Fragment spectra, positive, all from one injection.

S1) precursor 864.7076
strong (>30%): 864.7186 [C55H94NO6+ (precursor)] 591.4957 [C37H67O5+]
medium (5-30%): 847.7349 551.5004 [C35H67O4+] 565.4797 [C35H65O5+] 597.4854 [C39H65O4+]
weak (<5%): 567.4355 577.5168 [C37H69O4+] 519.4342 599.5002 [C39H67O4+] 543.4399 [C35H59O4+] 569.4507 545.4572 [C35H61O4+] 623.5031 [C41H67O4+]
Assignment: Ion formula probably C55H94NO6+. RT = 9.5 min

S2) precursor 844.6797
strong (>30%): 844.6906 827.6897 786.5993 [C44H85NO8P+]
medium (5-30%): 827.7700 184.0740 [C5H15NO4P+] 810.5867 827.6612 547.4371 517.4402 [C30H62O4P+] 243.0834 519.4254 645.4751 571.4517 [C33H64O5P+] 548.4561 809.6929 601.5063 351.1382 784.4618 597.4695 597.4902
weak (<5%): 809.7411
Assignment: Lipid: PC 40:1 (C48H94NO8P, [M+H]+). RT = 9.5 min

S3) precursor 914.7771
strong (>30%): 879.7395 [C57H99O6+]
medium (5-30%): 897.7450 597.4861 [C39H65O4+] 603.5327 [C39H71O4+] 601.5200 [C39H69O4+] 617.5132 [C39H69O5+] 896.7300 599.5106 854.5734 861.7269
weak (<5%): 615.4916 616.4924 [C38H66NO5+]
Assignment: Likely formula C57H100O7 ([M+NH4]+, ion C57H104NO7+). Confidence 0.95. RT = 9.2 min

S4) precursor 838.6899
strong (>30%): 838.6869 [C53H92NO6+ (precursor)]
medium (5-30%): 599.5035 [C39H67O4+] 821.6634 [C53H89O6+] 565.4734 [C34H63NO5+•] 623.5020 [C41H67O4+] 517.4193
weak (<5%): 573.4849 [C37H65O4+] 601.5124 541.4221 [C35H57O4+] 791.5490 543.4438 [C35H59O4+] 761.4987 773.5495 597.4870 [C39H65O4+] 493.4239 [C31H57O4+] 567.4453 [C37H59O4+] 571.4706 [C37H63O4+] 593.5073 519.4357 773.5149 803.6005 575.4917 [C36H65NO4+•] 547.4750 339.2847 565.4997 [C39H65O2+] 569.4412 [C36H59NO4+•] 565.4254 [C37H57O4+] 551.4882 761.4761 545.4625 621.4868 [C41H65O4+] 773.5806 551.5194 [C39H67O+] 625.5441 595.4637 780.5539
Assignment: Composition C53H92NO6+; not identified further. Class: Glycerolipids. Confidence 0.96. RT = 9.5 min

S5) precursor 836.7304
strong (>30%): 836.7329 [C51H98NO7+ (precursor)] 563.4640 [C35H63O5+] 819.7043 [C51H95O7+]
medium (5-30%): 591.5051 551.4988 577.5118 549.4885 [C35H65O4+] 523.4731 [C33H63O4+] 537.4501 [C33H61O5+] 776.6369 573.4819 519.4437 [C33H59O4+] 716.4561 521.4514 539.4048 687.5676 517.4492 619.5317 [C39H71O5+] 777.5837 601.5085 [C35H69O7+] 796.5268 621.4926
weak (<5%): 776.6786 [C48H90NO6+] 597.5010 819.6536 184.0746 [C12H10NO+] 537.5063 535.4342 [C33H59O5+] 599.4911 [C35H67O7+] 565.5276 801.6866 545.4704 521.4705 313.2695 515.4196
Assignment: Composition C51H98NO7+; not identified further. Class: Glycerolipids. Confidence 0.99. RT = 9.3 min

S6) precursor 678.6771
strong (>30%): 660.6619 [C44H86NO2+] 678.6769 [C44H88NO3+ (precursor)]
medium (5-30%): 278.2842 [C19H36N+] 264.2678 [C18H34N+] 620.5141 296.2955 [C19H38NO+]
weak (<5%): 369.3557 580.5381
Assignment: Likely formula C44H87NO3 ([M+H]+, ion C44H88NO3+). Class: Sphingolipids. Confidence 0.97. RT = 9.2 min

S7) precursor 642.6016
strong (>30%): 607.5629 [C39H75O4+]
medium (5-30%): 341.3032 [C21H41O3+] 642.6030 [C39H80NO5+ (precursor)]
Assignment: Lipid: DG 18:0_18:0 (C39H76O5, [M+NH4]+). RT = 8.9 min

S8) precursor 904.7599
strong (>30%): 904.7466 631.4922 [C39H67O6+]
medium (5-30%): 605.4762 [C37H65O6+] 577.5180 [C37H69O4+] 887.7242 293.2122 [C18H29O3+] 869.7200 [C55H97O7+] 575.5061 [C37H67O4+] 613.4742
weak (<5%): 589.4847 [C37H65O5+] 853.7333 851.7125 [C55H95O6+] 769.6418 597.4874 835.7413 [C52H99O7+] 887.7794 853.7183
Assignment: Composition C55H102NO8+; not identified further. Confidence 0.99. RT = 9.0 min

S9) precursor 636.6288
strong (>30%): 618.6160 [C41H80NO2+] 264.2675 [C18H34N+]
medium (5-30%): 636.6276 [C41H82NO3+ (precursor)] 278.2838 [C19H36N+] 600.6054 [C41H78NO+] 282.2778 [C18H36NO+]
Assignment: Fragments are those of a ceramide. Mass fits Cer 41:1;O2, C41H81NO3, as [M+H]+. RT = 8.7 min

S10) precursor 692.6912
strong (>30%): 674.6773 [C45H88NO2+] 264.2679 [C18H34N+]
medium (5-30%): 692.6829 278.2834 [C19H36N+] 656.6659 292.3038
weak (<5%): 282.2814 [C18H36NO+] 292.2909
Assignment: [M+H]+ of Cer 18:1;O2/27:0, C45H89NO3 (rule-based lipid annotation). RT = 9.5 min

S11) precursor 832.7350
strong (>30%): 521.4538 [C33H61O4+]
medium (5-30%): 601.5226 [C39H69O4+] 815.6794 575.5011 [C37H67O4+] 549.4850 [C35H65O4+] 603.5344 [C39H71O4+] 547.4691 [C35H63O4+]
weak (<5%): 88.1132
Assignment: Likely formula C52H94O6 ([M+NH4]+, ion C52H98NO6+). Class: Glycerolipids. Confidence 0.96. RT = 9.4 min

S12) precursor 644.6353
strong (>30%): 644.6379 [C43H82NO2+ (precursor)]
medium (5-30%): 264.2688 [C18H34N+] 278.2828 [C19H36N+] 626.6105 296.2949 [C19H38NO+]
weak (<5%): 252.2721 626.6271 [C43H80NO+] 266.2881 282.2798 [C18H36NO+]
Assignment: Composition C43H82NO2+; not identified further. Confidence 0.99. RT = 8.7 min

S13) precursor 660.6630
strong (>30%): 660.6631 [C44H86NO2+ (precursor)]
medium (5-30%): 292.2982 [C20H38N+] 264.2679 [C18H34N+] 310.3091 [C20H40NO+] 282.2758
weak (<5%): 278.2687 642.6377 642.6688 252.2676 [C17H34N+]
Assignment: Composition C44H86NO2+; not identified further. Confidence 1.00. RT = 9.3 min

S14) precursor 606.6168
strong (>30%): 606.6180 [C40H80NO2+ (precursor)]
medium (5-30%): 588.6107 [C40H78NO+] 266.2832 [C18H36N+] 340.3584 [C22H46NO+] 284.2956 [C18H38NO+]
weak (<5%): 526.4316
Assignment: Composition C40H80NO2+; not identified further. Class: Sphingolipids. Confidence 1.00. RT = 8.6 min

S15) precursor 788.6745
strong (>30%): 788.6745 [C49H90NO6+ (precursor)]
medium (5-30%): 573.4853 [C37H65O4+] 601.5159 [C39H69O4+] 491.4090 [C31H55O4+] 517.4213 489.3935 [C31H53O4+] 493.4223 [C31H57O4+]
weak (<5%): 515.4088 [C33H55O4+] 184.0723 [C9H12O4+•] 575.5033 [C37H67O4+] 771.6415 547.4709 [C35H63O4+] 545.4594 [C35H61O4+] 571.4726 [C37H63O4+] 261.2209 [C18H29O+] 549.4738 599.5006 [C39H67O4+] 543.4334 753.6445 [C49H85O5+] 519.4468 495.4391 [C31H59O4+] 543.4489 521.4574 [C33H61O4+] 313.2738 [C19H37O3+] 339.2892 [C21H39O3+] 243.2114 [C18H27+] 786.1511
Assignment: Composition C49H90NO6+; not identified further. Confidence 1.00. RT = 9.5 min

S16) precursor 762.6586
strong (>30%): 762.6581 [C47H88NO6+ (precursor)]
medium (5-30%): 465.3934 [C29H53O4+] 547.4687 [C35H63O4+] 575.5031 [C37H67O4+] 489.3913 [C31H53O4+] 491.4077 [C31H55O4+] 463.3776 [C29H51O4+] 517.4254 [C33H57O4+] 601.5165 [C39H69O4+] 184.0725 [C9H12O4+•]
weak (<5%): 467.4099 [C29H55O4+] 573.4777 [C36H63NO4+•] 519.4412 [C33H59O4+] 545.4498 603.5296 745.6241 573.4990 727.6470 745.6582 185.0761 337.2718 [C21H37O3+] 549.4833 263.2374 [C18H31O+] 493.4350 261.2162 521.4470 181.1571 745.5914 579.5229 163.1456
Assignment: Composition C47H88NO6+; not identified further. Confidence 1.00. RT = 9.4 min

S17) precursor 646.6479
strong (>30%): 646.6467 [C43H84NO2+ (precursor)] 278.2834 [C19H36N+] 264.2684 [C18H34N+]
medium (5-30%): 628.6348 [C43H82NO+] 282.2764 266.2830 [C18H36N+]
weak (<5%): 292.2974 296.2951 [C19H38NO+] 239.1281 616.6176 368.3864 [C24H50NO+] 391.2755 644.5728 296.3095
Assignment: Composition C43H84NO2+; not identified further. Confidence 0.99. RT = 9.1 min

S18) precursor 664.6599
strong (>30%): 646.6483 [C43H84NO2+] 278.2841 [C19H36N+]
medium (5-30%): 664.6567 [C43H86NO3+ (precursor)] 628.6359 [C43H82NO+] 264.2682 [C18H34N+] 296.2947 [C19H38NO+]
Assignment: Composition C43H86NO3+; not identified further. Confidence 1.00. RT = 9.1 min

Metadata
Source: Homo sapiens
Time: visit 4
Clinical group: metabolic syndrome
Material: plasma
Title: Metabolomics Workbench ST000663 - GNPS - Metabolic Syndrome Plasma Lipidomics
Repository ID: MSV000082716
